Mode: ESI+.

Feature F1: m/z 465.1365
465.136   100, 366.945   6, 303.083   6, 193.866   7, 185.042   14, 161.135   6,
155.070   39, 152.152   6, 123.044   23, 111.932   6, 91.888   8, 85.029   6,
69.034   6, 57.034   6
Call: Ion C20H26NaO11+, likely [M+Na]+ of C20H26O11; structure open. This ion alone may not settle the call. Estimated probability 0.90. Retention 135 s.
Peak formulas, by exact mass: m/z 57.034 C3H5O+; m/z 69.034 C4H5O+; m/z 85.029 C4H5O2+; m/z 123.044 C7H7O2+; m/z 155.070 C8H11O3+; m/z 185.042 C6H10NaO5+; m/z 465.136 C20H26NaO11+ precursor

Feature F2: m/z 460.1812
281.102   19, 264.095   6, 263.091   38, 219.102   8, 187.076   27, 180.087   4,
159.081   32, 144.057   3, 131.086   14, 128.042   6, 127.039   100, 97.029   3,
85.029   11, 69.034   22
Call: Ion C20H30NO11+, likely [M+NH4]+ of C20H26O11; structure open. Estimated probability 0.96. Retention 135 s.
Peak formulas, by exact mass: m/z 69.034 C4H5O+; m/z 85.029 C4H5O2+; m/z 127.039 C6H7O3+; m/z 131.086 C10H11+; m/z 159.081 C11H11O+; m/z 187.076 C12H11O2+; m/z 219.102 C13H15O3+; m/z 263.091 C14H15O5+ loss of C6H15NO6; m/z 281.102 C14H17O6+ loss of C6H13NO5

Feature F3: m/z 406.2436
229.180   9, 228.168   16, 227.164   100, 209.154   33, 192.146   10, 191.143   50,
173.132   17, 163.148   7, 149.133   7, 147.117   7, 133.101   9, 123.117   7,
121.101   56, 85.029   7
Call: Ion C19H36NO8+, likely [M+NH4]+ of C19H32O8; structure open. Estimated probability 0.96. Retention 165 s.
Peak formulas, by exact mass: m/z 85.029 C4H5O2+; m/z 121.101 C9H13+; m/z 123.117 C9H15+; m/z 133.101 C10H13+; m/z 147.117 C11H15+; m/z 149.133 C11H17+; m/z 163.148 C12H19+; m/z 173.132 C13H17+; m/z 191.143 C13H19O+; m/z 209.154 C13H21O2+ loss of C6H15NO6; m/z 227.164 C13H23O3+ loss of C6H13NO5; m/z 229.180 C13H25O3+ loss of C6H11NO5

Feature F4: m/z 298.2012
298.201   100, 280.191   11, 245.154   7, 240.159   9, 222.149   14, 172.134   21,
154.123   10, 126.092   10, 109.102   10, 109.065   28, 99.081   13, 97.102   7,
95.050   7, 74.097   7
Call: Composition C16H28NO4+; not identified further. Estimated probability 1.00. Retention 214 s.
Peak formulas, by exact mass: m/z 74.097 C4H12N+; m/z 95.050 C6H7O+; m/z 97.102 C7H13+; m/z 99.081 C6H11O+ loss of C10H17NO3; m/z 109.065 C7H9O+ loss of C9H19NO3; m/z 109.102 C8H13+ loss of C8H15NO4; m/z 126.092 C7H12NO+ loss of C9H16O3; m/z 154.123 C9H16NO+ loss of C7H12O3; m/z 172.134 C9H18NO2+ loss of C7H10O2; m/z 222.149 C13H20NO2+ loss of C3H8O2; m/z 245.154 C16H21O2+ loss of 2 H2O + NH3; m/z 280.191 C16H26NO3+ loss of H2O; m/z 298.201 C16H28NO4+ precursor

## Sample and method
Organism or sample type: Homo sapiens
Acquired on: Q Exactive
Study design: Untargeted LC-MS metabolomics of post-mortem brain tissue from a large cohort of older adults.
This injection: material: brain tissue
Dataset: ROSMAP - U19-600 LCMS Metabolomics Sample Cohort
